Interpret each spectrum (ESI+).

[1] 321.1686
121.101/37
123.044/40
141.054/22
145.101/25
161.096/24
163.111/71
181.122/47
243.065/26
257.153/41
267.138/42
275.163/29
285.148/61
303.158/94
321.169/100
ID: Peaks explained: 303.158 C18H23O4+, 285.148 C18H21O3+, 163.111 C11H15O+. C18H25O5+; most likely C18H24O5 as [M+H]+. No structure assigned. (p = 0.94). Observed at 4.4 min.
Ranked candidates for C18H24O5 [M+H]+: CC12CCC3C(CCC4(O)C(O)C(=O)C=CC34O)C1CCC2=O: 0.04; Tricycloalternarene L, CC(CCC(=O)O)C1=CCC2(C)OC3=C(CC12)C(=O)CCC3O: 0.03; Tricycloalternarene a, CC(CCC(=O)O)C1=CCC2(C)OC3=C(CC12)C(=O)C(O)CC3: 0.03; something else: 0.90

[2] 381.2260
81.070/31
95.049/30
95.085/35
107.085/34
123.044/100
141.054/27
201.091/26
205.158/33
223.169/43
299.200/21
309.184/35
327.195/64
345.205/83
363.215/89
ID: Fragments: 363.215 C21H31O5+, 345.205 C21H29O4+, 327.195 C21H27O3+, 309.184 C21H25O2+, 223.169 C14H23O2+, 123.044 C7H7O2+. Ion formula C21H33O6+; adduct and structure open. (p = 0.99). Observed at 4.4 min.

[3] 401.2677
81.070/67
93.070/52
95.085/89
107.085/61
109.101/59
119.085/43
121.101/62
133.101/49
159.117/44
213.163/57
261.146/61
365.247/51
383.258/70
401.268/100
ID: Assigned ions: 383.258 C25H35O3+, 121.101 C9H13+, 109.101 C8H13+, 107.085 C8H11+, 95.085 C7H11+, 81.070 C6H9+. Ion formula C25H37O4+; adduct and structure open. (p = 1.00). Observed at 4.4 min.

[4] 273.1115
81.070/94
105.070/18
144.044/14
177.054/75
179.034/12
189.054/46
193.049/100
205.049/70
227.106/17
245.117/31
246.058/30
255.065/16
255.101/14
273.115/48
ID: Fragment formulas: 193.049 C10H9O4+, 177.054 C10H9O3+, 81.070 C6H9+. Ion formula C16H17O4+; adduct and structure open. (p = 1.00). Observed at 4.4 min.

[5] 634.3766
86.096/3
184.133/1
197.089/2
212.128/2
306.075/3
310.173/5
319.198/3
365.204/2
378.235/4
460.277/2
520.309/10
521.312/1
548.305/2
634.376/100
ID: Fragment formulas: 520.309 C24H43N5NaO6+, 310.173 C13H25N3NaO4+. C30H53N5NaO8+; most likely C30H53N5O8 as [M+Na]+. No structure assigned. Likely class: Peptidomimetics. (p = 0.98). Observed at 4.4 min.

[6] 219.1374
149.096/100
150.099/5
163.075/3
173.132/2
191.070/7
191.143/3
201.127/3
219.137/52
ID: Ion formula C14H19O2+; adduct and structure open. (p = 1.00). Observed at 4.4 min.

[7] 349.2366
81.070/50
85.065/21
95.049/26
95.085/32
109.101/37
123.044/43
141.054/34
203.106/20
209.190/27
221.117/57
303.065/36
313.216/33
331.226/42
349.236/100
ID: Fragment formulas: 331.226 C21H31O3+, 221.117 C13H17O3+, 141.054 C7H9O3+, 123.044 C7H7O2+, 109.101 C8H13+, 81.070 C6H9+. Ion formula C21H33O4+; adduct and structure open. Likely class: Prenol lipids. (p = 1.00). Observed at 4.4 min.

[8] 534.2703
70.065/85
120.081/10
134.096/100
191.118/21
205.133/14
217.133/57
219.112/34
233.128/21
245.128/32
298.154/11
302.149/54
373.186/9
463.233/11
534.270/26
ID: Assigned ions: 302.149 C16H20N3O3+, 245.128 C14H17N2O2+, 219.112 C12H15N2O2+, 217.133 C13H17N2O+, 134.096 C9H12N+, 70.065 C4H8N+. C29H36N5O5+; most likely C29H35N5O5 as [M+H]+. No structure assigned. Likely class: Carboxylic acids and derivatives. (p = 1.00). Observed at 4.4 min.
Ranked candidates for C29H35N5O5 [M+H]+: CC1NC(=O)C(Cc2ccccc2)N(C)C(=O)CNC(=O)C(Cc2ccccc2)NC(=O)C2CCCN2C1=O (in silico): 0.20; something else: 0.80

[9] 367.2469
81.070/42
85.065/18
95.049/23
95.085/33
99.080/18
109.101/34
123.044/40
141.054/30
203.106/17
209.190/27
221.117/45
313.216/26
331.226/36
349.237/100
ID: Assigned ions: 349.237 C21H33O4+, 221.117 C13H17O3+, 81.070 C6H9+. Ion formula C21H35O5+; adduct and structure open. Likely class: Prenol lipids. (p = 1.00). Observed at 4.4 min.

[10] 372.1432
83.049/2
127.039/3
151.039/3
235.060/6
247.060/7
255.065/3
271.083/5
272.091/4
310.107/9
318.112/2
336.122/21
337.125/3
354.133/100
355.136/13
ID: Assigned ions: 354.133 C20H20NO5+, 336.122 C20H18NO4+, 310.107 C18H16NO4+. C20H22NO6+; most likely C20H21NO6 as [M+H]+. No structure assigned. (p = 0.96). Observed at 4.5 min.

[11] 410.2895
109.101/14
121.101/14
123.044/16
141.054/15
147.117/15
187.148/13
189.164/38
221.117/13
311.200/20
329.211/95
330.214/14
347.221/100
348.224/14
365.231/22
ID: C23H40NO5+; most likely C23H36O5 as [M+NH4]+. No structure assigned. Likely class: Prenol lipids. (p = 0.96). Observed at 4.5 min.

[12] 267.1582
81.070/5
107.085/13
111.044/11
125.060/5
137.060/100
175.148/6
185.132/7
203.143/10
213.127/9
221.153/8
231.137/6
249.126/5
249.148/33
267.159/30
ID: Assigned ions: 249.148 C15H21O3+, 137.060 C8H9O2+, 111.044 C6H7O2+, 107.085 C8H11+. Ion formula C15H23O4+; adduct and structure open. (p = 1.00). Observed at 4.5 min.

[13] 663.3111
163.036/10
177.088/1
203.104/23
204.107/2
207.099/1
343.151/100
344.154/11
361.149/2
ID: Fragment formulas: 343.151 C18H24NaO5+, 203.104 C11H16NaO2+, 163.036 C7H8NaO3+. Ion formula C36H48NaO10+; adduct and structure open. (p = 0.92). Observed at 4.5 min.

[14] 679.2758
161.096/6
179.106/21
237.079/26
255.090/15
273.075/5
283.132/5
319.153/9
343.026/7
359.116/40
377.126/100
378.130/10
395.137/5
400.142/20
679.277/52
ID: No annotation. Observed at 4.5 min.

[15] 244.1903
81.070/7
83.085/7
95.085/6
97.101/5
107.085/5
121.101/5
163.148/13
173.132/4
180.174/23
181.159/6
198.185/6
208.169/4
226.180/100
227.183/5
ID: Fragment formulas: 226.180 C13H24NO2+, 180.174 C12H22N+, 163.148 C12H19+. C13H26NO3+; most likely C13H25NO3 as [M+H]+. No structure assigned. Likely class: Fatty Acyls. (p = 0.98). Observed at 4.5 min.
Ranked candidates for C13H25NO3 [M+H]+: 13-amino-13-oxotridecanoic acid, NC(=O)CCCCCCCCCCCC(=O)O (in silico): 0.21; something else: 0.79

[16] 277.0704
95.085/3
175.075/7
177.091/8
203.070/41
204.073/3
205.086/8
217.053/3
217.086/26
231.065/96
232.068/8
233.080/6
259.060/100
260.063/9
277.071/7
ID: Peaks explained: 259.060 C14H11O5+, 231.065 C13H11O4+. C14H13O6+; most likely C14H12O6 as [M+H]+. No structure assigned. (p = 0.94). Observed at 4.5 min.

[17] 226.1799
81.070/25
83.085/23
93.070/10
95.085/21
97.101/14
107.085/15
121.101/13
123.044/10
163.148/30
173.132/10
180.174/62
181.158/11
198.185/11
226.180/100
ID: Fragment formulas: 180.174 C12H22N+, 163.148 C12H19+. Ion formula C13H24NO2+; adduct and structure open. (p = 1.00). Observed at 4.5 min.

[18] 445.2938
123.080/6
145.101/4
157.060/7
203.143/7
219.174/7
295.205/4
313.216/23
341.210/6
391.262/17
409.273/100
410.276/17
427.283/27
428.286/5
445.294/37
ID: Fragment formulas: 427.283 C27H39O4+, 409.273 C27H37O3+, 391.262 C27H35O2+, 313.216 C21H29O2+, 219.174 C15H23O+, 203.143 C14H19O+. Ion formula C27H41O5+; adduct and structure open. (p = 1.00). Observed at 4.5 min.

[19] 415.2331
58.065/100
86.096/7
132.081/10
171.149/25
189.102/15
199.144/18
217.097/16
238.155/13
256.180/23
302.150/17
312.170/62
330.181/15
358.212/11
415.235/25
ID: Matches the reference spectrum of Tentoxin. Formula C22H30N4O4, ion [M+H]+, structure CC(C)CC1NC(=O)C(C)N(C)C(=O)CNC(=O)C(=Cc2ccccc2)N(C)C1=O. No standard was run, so an isomer is possible. Class: Organic acids and derivatives / Carboxylic acids and derivatives. Observed at 4.6 min.

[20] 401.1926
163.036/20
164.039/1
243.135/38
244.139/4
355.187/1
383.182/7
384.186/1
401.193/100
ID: Fragments: 383.182 C21H28NaO5+, 243.135 C14H20NaO2+, 163.036 C7H8NaO3+. C21H30NaO6+; most likely C21H30O6 as [M+Na]+. No structure assigned. (p = 0.97). Observed at 4.6 min.

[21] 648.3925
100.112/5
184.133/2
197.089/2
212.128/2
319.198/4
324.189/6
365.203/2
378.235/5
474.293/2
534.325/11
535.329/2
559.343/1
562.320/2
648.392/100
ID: Fragments: 534.325 C25H45N5NaO6+, 324.189 C14H27N3NaO4+. C31H55N5NaO8+; most likely C31H55N5O8 as [M+Na]+. No structure assigned. Likely class: Peptidomimetics. (p = 0.98). Observed at 4.6 min.

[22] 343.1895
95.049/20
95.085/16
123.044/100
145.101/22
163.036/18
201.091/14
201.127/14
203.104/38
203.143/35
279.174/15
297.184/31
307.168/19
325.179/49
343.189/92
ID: Ion formula C21H27O4+; adduct and structure open. Likely class: Prenol lipids. (p = 1.00). Observed at 4.6 min.

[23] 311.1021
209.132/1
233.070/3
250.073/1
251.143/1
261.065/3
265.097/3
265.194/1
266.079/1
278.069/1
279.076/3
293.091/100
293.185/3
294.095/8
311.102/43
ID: C17H15N2O4+; most likely C17H14N2O4 as [M+H]+. No structure assigned. (p = 0.86). Observed at 4.6 min.
Ranked candidates for C17H14N2O4 [M+H]+: COc1cc(C=Cc2nc3c(C(=O)O)cccc3[nH]2)ccc1O: 0.41; something else: 0.59

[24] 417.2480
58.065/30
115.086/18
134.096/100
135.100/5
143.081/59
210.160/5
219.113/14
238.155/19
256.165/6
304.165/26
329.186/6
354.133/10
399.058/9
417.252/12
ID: C22H33N4O4+; most likely C22H32N4O4 as [M+H]+. No structure assigned. Likely class: Carboxylic acids and derivatives. (p = 0.99). Observed at 4.6 min.
Ranked candidates for C22H32N4O4 [M+H]+: CC(C)CC1N=C(O)C(C)N(C)C(=O)CN=C(O)C(Cc2ccccc2)N(C)C1=O: 0.14; CC(C)CC1NC(=O)C(Cc2ccccc2)N(C)C(=O)CNC(=O)C(C)N(C)C1=O (in silico): 0.03; something else: 0.83

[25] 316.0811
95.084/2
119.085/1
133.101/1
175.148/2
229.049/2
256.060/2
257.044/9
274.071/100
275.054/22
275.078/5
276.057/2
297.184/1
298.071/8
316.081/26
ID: Ion formula probably C16H14NO6+. (p = 0.66). Observed at 4.6 min.

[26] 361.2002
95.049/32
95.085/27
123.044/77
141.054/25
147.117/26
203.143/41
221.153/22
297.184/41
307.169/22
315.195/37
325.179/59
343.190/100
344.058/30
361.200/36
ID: Fragments: 343.190 C21H27O4+, 325.179 C21H25O3+, 315.195 C20H27O3+, 297.184 C20H25O2+, 203.143 C14H19O+, 123.044 C7H7O2+. Ion formula C21H29O5+; adduct and structure open. Likely class: Prenol lipids. (p = 1.00). Observed at 4.7 min.

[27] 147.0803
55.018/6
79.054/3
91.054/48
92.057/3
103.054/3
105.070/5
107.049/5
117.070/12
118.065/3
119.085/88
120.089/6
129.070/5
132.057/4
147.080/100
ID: Fragments: 119.085 C9H11+, 91.054 C7H7+. Ion formula C10H11O+; adduct and structure open. (p = 1.00). Observed at 4.7 min.

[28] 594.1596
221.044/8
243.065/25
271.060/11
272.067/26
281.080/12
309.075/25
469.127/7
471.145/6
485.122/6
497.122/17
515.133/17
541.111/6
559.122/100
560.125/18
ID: Fragments: 559.122 C30H23O11+, 309.075 C18H13O5+. C30H28NO12+; most likely C30H24O12 as [M+NH4]+. No structure assigned. (p = 0.97). Observed at 4.7 min.
Ranked candidates for C30H24O12 [M+NH4]+: COc1cc(O)c2c(c1)C1=C(c3c(O)c(O)cc(C)c3-c3cc(OC)cc(O)c3C(=O)O)C(=O)C(O)=CC1(C)OC2=O: 0.20; COc1cc(O)c2c(c1)C1=CC(=O)C3(O)Oc4c(O)cc(C)c(-c5cc(OC)cc(O)c5C(=O)O)c4C3C1(C)OC2=O (in silico): 0.03; something else: 0.77

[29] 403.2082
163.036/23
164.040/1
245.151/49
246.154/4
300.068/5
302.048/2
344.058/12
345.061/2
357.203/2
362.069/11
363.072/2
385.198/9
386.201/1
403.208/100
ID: Fragment formulas: 385.198 C21H30NaO5+, 245.151 C14H22NaO2+, 163.036 C7H8NaO3+. C21H32NaO6+; most likely C21H32O6 as [M+Na]+. No structure assigned. (p = 0.96). Observed at 4.7 min.

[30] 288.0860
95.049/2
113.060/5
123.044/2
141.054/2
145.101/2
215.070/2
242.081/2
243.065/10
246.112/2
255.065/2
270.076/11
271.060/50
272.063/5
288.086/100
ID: Fragment formulas: 271.060 C15H11O5+, 270.076 C15H12NO4+, 243.065 C14H11O4+. Ion formula C15H14NO5+; adduct and structure open. (p = 1.00). Observed at 4.7 min.

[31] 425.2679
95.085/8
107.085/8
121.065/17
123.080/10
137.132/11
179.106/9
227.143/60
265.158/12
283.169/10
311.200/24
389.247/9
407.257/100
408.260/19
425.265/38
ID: Assigned ions: 407.257 C27H35O3+, 227.143 C16H19O+. Ion formula C27H37O4+; adduct and structure open. (p = 0.93). Observed at 4.7 min.

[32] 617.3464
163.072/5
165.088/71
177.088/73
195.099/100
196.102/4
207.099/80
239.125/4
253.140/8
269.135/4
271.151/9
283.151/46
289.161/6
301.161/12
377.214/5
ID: No confident match or formula. Observed at 4.7 min.

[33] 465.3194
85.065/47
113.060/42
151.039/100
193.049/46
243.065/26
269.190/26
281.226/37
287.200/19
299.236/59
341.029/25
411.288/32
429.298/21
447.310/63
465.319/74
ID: Peaks explained: 447.310 C27H43O5+, 299.236 C21H31O+, 193.049 C10H9O4+, 151.039 C8H7O3+, 113.060 C6H9O2+, 85.065 C5H9O+. Ion formula C27H45O6+; adduct and structure open. (p = 0.93). Observed at 4.7 min.

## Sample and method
Species: Alternaria
Instrument: Q Exactive
Time: 3 weeks
Material: fungal culture extract
Extract: ethyl acetate
Method: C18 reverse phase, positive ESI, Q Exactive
Title: Chemical and Genetic Fungal Diversity
